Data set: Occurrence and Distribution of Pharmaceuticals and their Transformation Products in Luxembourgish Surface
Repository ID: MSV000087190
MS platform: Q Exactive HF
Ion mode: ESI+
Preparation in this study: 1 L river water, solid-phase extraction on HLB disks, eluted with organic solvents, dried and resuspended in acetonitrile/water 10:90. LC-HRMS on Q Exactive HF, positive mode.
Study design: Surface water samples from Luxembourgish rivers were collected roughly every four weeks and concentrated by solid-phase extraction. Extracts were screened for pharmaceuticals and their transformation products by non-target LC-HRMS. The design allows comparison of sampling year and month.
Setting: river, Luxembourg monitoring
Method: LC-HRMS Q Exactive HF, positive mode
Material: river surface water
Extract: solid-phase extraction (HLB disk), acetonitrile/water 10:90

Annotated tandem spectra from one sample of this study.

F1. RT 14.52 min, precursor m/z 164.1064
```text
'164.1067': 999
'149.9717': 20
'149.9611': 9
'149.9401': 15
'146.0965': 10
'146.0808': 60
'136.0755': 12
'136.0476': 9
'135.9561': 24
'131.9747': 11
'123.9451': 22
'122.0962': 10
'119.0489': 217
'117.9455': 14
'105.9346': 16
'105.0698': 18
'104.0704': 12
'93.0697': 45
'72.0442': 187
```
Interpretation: Ion C10H14NO+, likely [M+H]+ of C10H13NO; structure open.
Fragment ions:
  72.0442 C3H6NO+ (loss of C7H8)
  93.0697 C7H9+ (loss of C3H5NO)
  105.0698 C8H9+ (loss of C2H5NO)
  119.0489 C8H7O+ (loss of C2H7N)
  122.0962 C8H12N+ (loss of C2H2O)
  136.0755 C8H10NO+ (loss of C2H4)
  146.0965 C10H12N+ (loss of H2O)
  164.1067 precursor

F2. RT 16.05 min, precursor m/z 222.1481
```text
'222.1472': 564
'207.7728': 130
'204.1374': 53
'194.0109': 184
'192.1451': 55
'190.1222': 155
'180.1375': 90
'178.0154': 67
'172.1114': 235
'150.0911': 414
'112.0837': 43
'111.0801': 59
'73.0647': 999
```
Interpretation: The ion is C13H20NO2+. Class: Organooxygen compounds.
Fragment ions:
  73.0647 C4H9O+ (loss of C9H11NO)
  111.0801 C7H11O+ (loss of C6H9NO)
  150.0911 C9H12NO+ (loss of C4H8O)
  172.1114 C12H14N+ (loss of CH6O2)
  180.1375 C11H18NO+ (loss of C2H2O)
  190.1222 C12H16NO+ (loss of CH4O)
  204.1374 C13H18NO+ (loss of H2O)
  222.1472 precursor

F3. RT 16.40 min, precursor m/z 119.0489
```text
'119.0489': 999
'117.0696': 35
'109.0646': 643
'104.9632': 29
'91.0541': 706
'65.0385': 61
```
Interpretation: The ion is C8H7O+.
Fragment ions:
  65.0385 C5H5+ (loss of C3H2O)
  91.0541 C7H7+ (loss of CO)
  119.0489 precursor

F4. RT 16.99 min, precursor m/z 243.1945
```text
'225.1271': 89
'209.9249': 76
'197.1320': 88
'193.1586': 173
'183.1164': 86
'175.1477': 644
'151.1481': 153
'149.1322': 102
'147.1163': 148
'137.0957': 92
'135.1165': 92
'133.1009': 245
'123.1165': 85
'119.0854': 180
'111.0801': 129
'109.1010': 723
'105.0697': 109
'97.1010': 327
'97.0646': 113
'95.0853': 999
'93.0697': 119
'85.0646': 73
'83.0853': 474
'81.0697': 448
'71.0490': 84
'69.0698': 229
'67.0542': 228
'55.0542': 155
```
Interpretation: Tentative composition C14H27O3+.
Fragment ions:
  55.0542 C4H7+ (loss of C10H20O3)
  67.0542 C5H7+ (loss of C9H20O3)
  69.0698 C5H9+ (loss of C9H18O3)
  71.0490 C4H7O+ (loss of C10H20O2)
  81.0697 C6H9+ (loss of C8H18O3)
  83.0853 C6H11+ (loss of C8H16O3)
  85.0646 C5H9O+ (loss of C9H18O2)
  93.0697 C7H9+ (loss of C7H18O3)
  95.0853 C7H11+ (loss of C7H16O3)
  97.0646 C6H9O+ (loss of C8H18O2)
  97.1010 C7H13+ (loss of C7H14O3)
  105.0697 C8H9+ (loss of C6H18O3)
  109.1010 C8H13+ (loss of C6H14O3)
  111.0801 C7H11O+ (loss of C7H16O2)
  119.0854 C9H11+ (loss of C5H16O3)
  123.1165 C9H15+ (loss of C5H12O3)
  133.1009 C10H13+ (loss of C4H14O3)
  147.1163 C11H15+ (loss of C3H12O3)
  149.1322 C11H17+ (loss of C3H10O3)
  151.1481 C11H19+ (loss of C3H8O3)
  175.1477 C13H19+ (loss of CH8O3)
  193.1586 C13H21O+ (loss of CH6O2)

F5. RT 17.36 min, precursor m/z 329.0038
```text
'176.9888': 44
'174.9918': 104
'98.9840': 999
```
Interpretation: Ion C10H14KN2O4S2+, likely [M+K]+ of C10H14N2O4S2; structure open. Class: Benzene and substituted derivatives.
Fragment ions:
  98.9840 C2H4KO2+
  176.9888 C6H6KN2S+ (loss of C4H8O4S)

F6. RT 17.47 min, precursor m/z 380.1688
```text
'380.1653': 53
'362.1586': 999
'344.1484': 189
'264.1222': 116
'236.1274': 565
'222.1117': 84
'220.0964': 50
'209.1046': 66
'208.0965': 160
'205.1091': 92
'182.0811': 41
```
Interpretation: C19H26NO7+ fits the precursor and fragments; [M+H]+ of C19H25NO7. Structure not assigned.
Fragment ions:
  182.0811 C9H12NO3+ (loss of C10H14O4)
  208.0965 C11H14NO3+ (loss of C8H12O4)
  220.0964 C12H14NO3+ (loss of C7H12O4)
  222.1117 C12H16NO3+ (loss of C7H10O4)
  236.1274 C13H18NO3+ (loss of C6H8O4)
  264.1222 C14H18NO4+ (loss of C5H8O3)
  344.1484 C19H22NO5+ (loss of 2 H2O)
  362.1586 C19H24NO6+ (loss of H2O)
  380.1653 precursor

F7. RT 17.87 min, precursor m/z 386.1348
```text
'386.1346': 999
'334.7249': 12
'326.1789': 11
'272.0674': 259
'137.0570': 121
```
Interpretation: Ion C22H21NNaO4+, likely [M+Na]+ of C22H21NO4; structure open. This ion alone may not settle the call.
Fragment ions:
  137.0570 C6H10NaO2+
  272.0674 C16H11NNaO2+ (loss of C6H10O2)
  386.1346 precursor

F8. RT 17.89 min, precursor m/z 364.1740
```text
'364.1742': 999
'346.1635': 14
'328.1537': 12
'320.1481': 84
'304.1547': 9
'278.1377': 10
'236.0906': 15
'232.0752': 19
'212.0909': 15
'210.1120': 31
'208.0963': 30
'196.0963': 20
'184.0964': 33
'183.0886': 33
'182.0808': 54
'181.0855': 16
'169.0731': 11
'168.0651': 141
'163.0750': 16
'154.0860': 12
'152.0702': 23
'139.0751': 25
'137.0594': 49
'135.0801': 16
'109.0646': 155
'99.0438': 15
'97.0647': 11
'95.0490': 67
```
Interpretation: Ion C19H26NO6+, likely [M+H]+ of C19H25NO6; structure open.
Fragment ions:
  95.0490 C6H7O+
  97.0647 C6H9O+
  99.0438 C5H7O2+
  109.0646 C7H9O+
  135.0801 C9H11O+
  137.0594 C8H9O2+
  139.0751 C8H11O2+
  152.0702 C8H10NO2+
  154.0860 C8H12NO2+
  163.0750 C10H11O2+
  168.0651 C8H10NO3+ (loss of C11H16O3)
  181.0855 C10H13O3+ (loss of C9H13NO3)
  182.0808 C9H12NO3+ (loss of C10H14O3)
  183.0886 C9H13NO3+•
  184.0964 C9H14NO3+ (loss of C10H12O3)
  196.0963 C10H14NO3+ (loss of C9H12O3)
  208.0963 C11H14NO3+ (loss of C8H12O3)
  210.1120 C11H16NO3+ (loss of C8H10O3)
  212.0909 C10H14NO4+ (loss of C9H12O2)
  232.0752 C16H10NO+ (loss of C3H16O5)
  236.0906 C12H14NO4+ (loss of C7H12O2)
  278.1377 C15H20NO4+ (loss of C4H6O2)
  304.1547 C17H22NO4+ (loss of C2H4O2)
  320.1481 C17H22NO5+ (loss of C2H4O)
  328.1537 C19H22NO4+ (loss of 2 H2O)
  346.1635 C19H24NO5+ (loss of H2O)
  364.1742 precursor

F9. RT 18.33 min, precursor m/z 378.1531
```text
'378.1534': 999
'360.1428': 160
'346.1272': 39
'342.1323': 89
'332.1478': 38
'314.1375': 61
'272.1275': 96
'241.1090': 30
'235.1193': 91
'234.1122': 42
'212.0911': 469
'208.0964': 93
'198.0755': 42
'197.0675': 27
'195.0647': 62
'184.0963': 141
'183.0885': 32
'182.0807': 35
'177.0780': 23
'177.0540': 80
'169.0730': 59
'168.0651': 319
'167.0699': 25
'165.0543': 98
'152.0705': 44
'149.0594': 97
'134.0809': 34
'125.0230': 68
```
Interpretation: Tentative composition C19H24NO7+.
Fragment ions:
  125.0230 C6H5O3+
  134.0809 C5H12NO3+
  149.0594 C9H9O2+
  152.0705 C8H10NO2+
  165.0543 C9H9O3+
  167.0699 C9H11O3+
  168.0651 C8H10NO3+
  169.0730 C8H11NO3+•
  177.0540 C10H9O3+
  182.0807 C9H12NO3+ (loss of C10H12O4)
  184.0963 C9H14NO3+ (loss of C10H10O4)
  195.0647 C10H11O4+ (loss of C9H13NO3)
  198.0755 C9H12NO4+ (loss of C10H12O3)
  208.0964 C11H14NO3+ (loss of C8H10O4)
  212.0911 C10H14NO4+ (loss of C9H10O3)
  234.1122 C13H16NO3+ (loss of C6H8O4)
  235.1193 C13H17NO3+•
  272.1275 C16H18NO3+ (loss of C3H6O4)
  314.1375 C18H20NO4+ (loss of CH2O2 + H2O)
  332.1478 C18H22NO5+ (loss of CH2O2)
  342.1323 C19H20NO5+ (loss of 2 H2O)
  346.1272 C18H20NO6+ (loss of CH4O)
  360.1428 C19H22NO6+ (loss of H2O)
  378.1534 precursor

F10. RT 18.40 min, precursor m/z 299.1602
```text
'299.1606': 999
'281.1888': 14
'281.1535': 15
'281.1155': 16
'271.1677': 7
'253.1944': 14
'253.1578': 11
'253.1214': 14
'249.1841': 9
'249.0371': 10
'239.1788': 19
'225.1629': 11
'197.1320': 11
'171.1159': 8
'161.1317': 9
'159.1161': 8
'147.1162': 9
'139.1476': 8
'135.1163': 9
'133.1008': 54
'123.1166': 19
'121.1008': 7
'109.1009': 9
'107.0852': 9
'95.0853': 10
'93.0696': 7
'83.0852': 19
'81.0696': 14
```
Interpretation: The ion is C17H24NaO3+. This ion alone may not settle the call.
Fragment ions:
  81.0696 C6H9+
  83.0852 C6H11+
  93.0696 C7H9+
  95.0853 C7H11+
  107.0852 C8H11+ (loss of C9H13NaO3)
  109.1009 C8H13+ (loss of C9H11NaO3)
  121.1008 C9H13+ (loss of C8H11NaO3)
  123.1166 C9H15+ (loss of C8H9NaO3)
  133.1008 C10H13+ (loss of C7H11NaO3)
  135.1163 C10H15+ (loss of C7H9NaO3)
  139.1476 C10H19+ (loss of C7H5NaO3)
  147.1162 C11H15+ (loss of C6H9NaO3)
  159.1161 C12H15+ (loss of C5H9NaO3)
  161.1317 C12H17+ (loss of C5H7NaO3)
  171.1159 C13H15+ (loss of C4H9NaO3)
  197.1320 C15H17+ (loss of C2H7NaO3)
  225.1629 C17H21+ (loss of H3NaO3)
  299.1606 precursor

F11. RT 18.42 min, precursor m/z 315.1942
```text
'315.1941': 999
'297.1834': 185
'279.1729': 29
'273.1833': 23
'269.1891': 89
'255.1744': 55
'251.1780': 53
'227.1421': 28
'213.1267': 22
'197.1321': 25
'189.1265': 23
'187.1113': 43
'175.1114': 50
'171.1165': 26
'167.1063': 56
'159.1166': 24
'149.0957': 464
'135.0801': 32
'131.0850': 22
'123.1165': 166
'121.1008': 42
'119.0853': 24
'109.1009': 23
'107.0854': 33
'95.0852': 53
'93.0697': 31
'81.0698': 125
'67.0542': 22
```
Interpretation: The ion is C20H27O3+.
Fragment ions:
  67.0542 C5H7+
  81.0698 C6H9+
  93.0697 C7H9+
  95.0852 C7H11+
  107.0854 C8H11+
  109.1009 C8H13+
  119.0853 C9H11+ (loss of C11H16O3)
  121.1008 C9H13+ (loss of C11H14O3)
  123.1165 C9H15+ (loss of C11H12O3)
  131.0850 C10H11+ (loss of C10H16O3)
  135.0801 C9H11O+ (loss of C11H16O2)
  149.0957 C10H13O+ (loss of C10H14O2)
  159.1166 C12H15+ (loss of C8H12O3)
  167.1063 C10H15O2+ (loss of C10H12O)
  171.1165 C13H15+ (loss of C7H12O3)
  175.1114 C12H15O+ (loss of C8H12O2)
  187.1113 C13H15O+ (loss of C7H12O2)
  189.1265 C13H17O+ (loss of C7H10O2)
  197.1321 C15H17+ (loss of C5H10O3)
  213.1267 C15H17O+ (loss of C5H10O2)
  227.1421 C16H19O+ (loss of C4H8O2)
  251.1780 C19H23+ (loss of CH2O2 + H2O)
  255.1744 C18H23O+ (loss of C2H4O2)
  269.1891 C19H25O+ (loss of CH2O2)
  273.1833 C18H25O2+ (loss of C2H2O)
  279.1729 C20H23O+ (loss of 2 H2O)
  297.1834 C20H25O2+ (loss of H2O)
  315.1941 precursor

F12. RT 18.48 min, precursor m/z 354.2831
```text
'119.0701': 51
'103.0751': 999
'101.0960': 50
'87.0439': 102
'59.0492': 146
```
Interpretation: Ion C17H40NO6+, likely [M+NH4]+ of C17H36O6; structure open.
Fragment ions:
  59.0492 C3H7O+
  87.0439 C4H7O2+
  101.0960 C6H13O+
  103.0751 C5H11O2+
  119.0701 C5H11O3+
Chance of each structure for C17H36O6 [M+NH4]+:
  CCCCOCCOCCOCOCCOCCOCCCC, p=42%
  other, p=58%

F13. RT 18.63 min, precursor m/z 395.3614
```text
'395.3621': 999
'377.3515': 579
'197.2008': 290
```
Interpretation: Tentative composition C24H47N2O2+.
Fragment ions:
  197.2008 C12H25N2+ (loss of C12H22O2)
  377.3515 C24H45N2O+ (loss of H2O)
  395.3621 precursor

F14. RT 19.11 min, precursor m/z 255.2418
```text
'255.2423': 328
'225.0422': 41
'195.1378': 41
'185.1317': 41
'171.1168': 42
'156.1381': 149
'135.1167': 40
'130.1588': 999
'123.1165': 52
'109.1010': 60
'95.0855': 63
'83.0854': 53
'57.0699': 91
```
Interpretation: Ion C15H31N2O+, likely [M+H]+ of C15H30N2O; structure open. Class: Organic carbonic acids and derivatives.
Fragment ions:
  57.0699 C4H9+ (loss of C11H22N2O)
  83.0854 C6H11+ (loss of C9H20N2O)
  95.0855 C7H11+ (loss of C8H20N2O)
  109.1010 C8H13+ (loss of C7H18N2O)
  123.1165 C9H15+ (loss of C6H16N2O)
  130.1588 C8H20N+ (loss of C7H11NO)
  135.1167 C10H15+ (loss of C5H16N2O)
  156.1381 C9H18NO+ (loss of C6H13N)
  255.2423 precursor
Chance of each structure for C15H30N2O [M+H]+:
  1,1-dibutyl-3-cyclohexylurea, CCCCN(CCCC)C(=O)NC1CCCCC1, p=31%
  3-cyclohexyl-1,1-bis(2-methylpropyl)urea, CC(C)CN(CC(C)C)C(=O)NC1CCCCC1, p=17%
  other, p=52%

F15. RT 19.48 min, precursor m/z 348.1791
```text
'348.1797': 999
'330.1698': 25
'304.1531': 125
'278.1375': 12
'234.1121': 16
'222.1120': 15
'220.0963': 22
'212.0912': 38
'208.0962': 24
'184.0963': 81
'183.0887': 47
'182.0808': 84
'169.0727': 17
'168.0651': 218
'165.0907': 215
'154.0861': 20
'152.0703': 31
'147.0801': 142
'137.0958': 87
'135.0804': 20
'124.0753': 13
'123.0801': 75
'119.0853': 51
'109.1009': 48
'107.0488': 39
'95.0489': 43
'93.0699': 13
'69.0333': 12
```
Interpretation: Tentative composition C19H26NO5+.
Fragment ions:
  69.0333 C4H5O+
  93.0699 C7H9+
  95.0489 C6H7O+
  107.0488 C7H7O+
  109.1009 C8H13+
  119.0853 C9H11+
  123.0801 C8H11O+
  124.0753 C7H10NO+
  135.0804 C9H11O+
  137.0958 C9H13O+
  147.0801 C10H11O+
  152.0703 C8H10NO2+ (loss of C11H16O3)
  154.0861 C8H12NO2+ (loss of C11H14O3)
  165.0907 C10H13O2+ (loss of C9H13NO3)
  168.0651 C8H10NO3+ (loss of C11H16O2)
  182.0808 C9H12NO3+ (loss of C10H14O2)
  183.0887 C9H13NO3+•
  184.0963 C9H14NO3+ (loss of C10H12O2)
  208.0962 C11H14NO3+ (loss of C8H12O2)
  212.0912 C10H14NO4+ (loss of C9H12O)
  220.0963 C12H14NO3+ (loss of C7H12O2)
  222.1120 C12H16NO3+ (loss of C7H10O2)
  234.1121 C13H16NO3+ (loss of C6H10O2)
  278.1375 C15H20NO4+ (loss of C4H6O)
  304.1531 C17H22NO4+ (loss of C2H4O)
  330.1698 C19H24NO4+ (loss of H2O)
  348.1797 precursor

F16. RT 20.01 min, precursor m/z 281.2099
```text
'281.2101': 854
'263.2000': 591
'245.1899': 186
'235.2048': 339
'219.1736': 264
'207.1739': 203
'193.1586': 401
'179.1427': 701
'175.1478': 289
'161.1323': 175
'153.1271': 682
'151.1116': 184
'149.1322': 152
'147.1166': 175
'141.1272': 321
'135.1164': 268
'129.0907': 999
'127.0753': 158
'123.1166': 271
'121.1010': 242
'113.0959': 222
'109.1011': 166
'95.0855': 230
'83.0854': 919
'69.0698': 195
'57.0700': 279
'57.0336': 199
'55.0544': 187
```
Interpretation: Tentative composition C17H29O3+.
Fragment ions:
  55.0544 C4H7+
  57.0336 C3H5O+
  57.0700 C4H9+
  69.0698 C5H9+
  83.0854 C6H11+ (loss of C11H18O3)
  95.0855 C7H11+ (loss of C10H18O3)
  109.1011 C8H13+ (loss of C9H16O3)
  113.0959 C7H13O+ (loss of C10H16O2)
  121.1010 C9H13+ (loss of C8H16O3)
  123.1166 C9H15+ (loss of C8H14O3)
  127.0753 C7H11O2+ (loss of C10H18O)
  129.0907 C7H13O2+ (loss of C10H16O)
  135.1164 C10H15+ (loss of C7H14O3)
  141.1272 C9H17O+ (loss of C8H12O2)
  147.1166 C11H15+ (loss of C6H14O3)
  149.1322 C11H17+ (loss of C6H12O3)
  151.1116 C10H15O+ (loss of C7H14O2)
  153.1271 C10H17O+ (loss of C7H12O2)
  161.1323 C12H17+ (loss of C5H12O3)
  175.1478 C13H19+ (loss of C4H10O3)
  179.1427 C12H19O+ (loss of C5H10O2)
  193.1586 C13H21O+ (loss of C4H8O2)
  207.1739 C14H23O+ (loss of C3H6O2)
  219.1736 C15H23O+ (loss of C2H6O2)
  235.2048 C16H27O+ (loss of CH2O2)
  245.1899 C17H25O+ (loss of 2 H2O)
  263.2000 C17H27O2+ (loss of H2O)
  281.2101 precursor
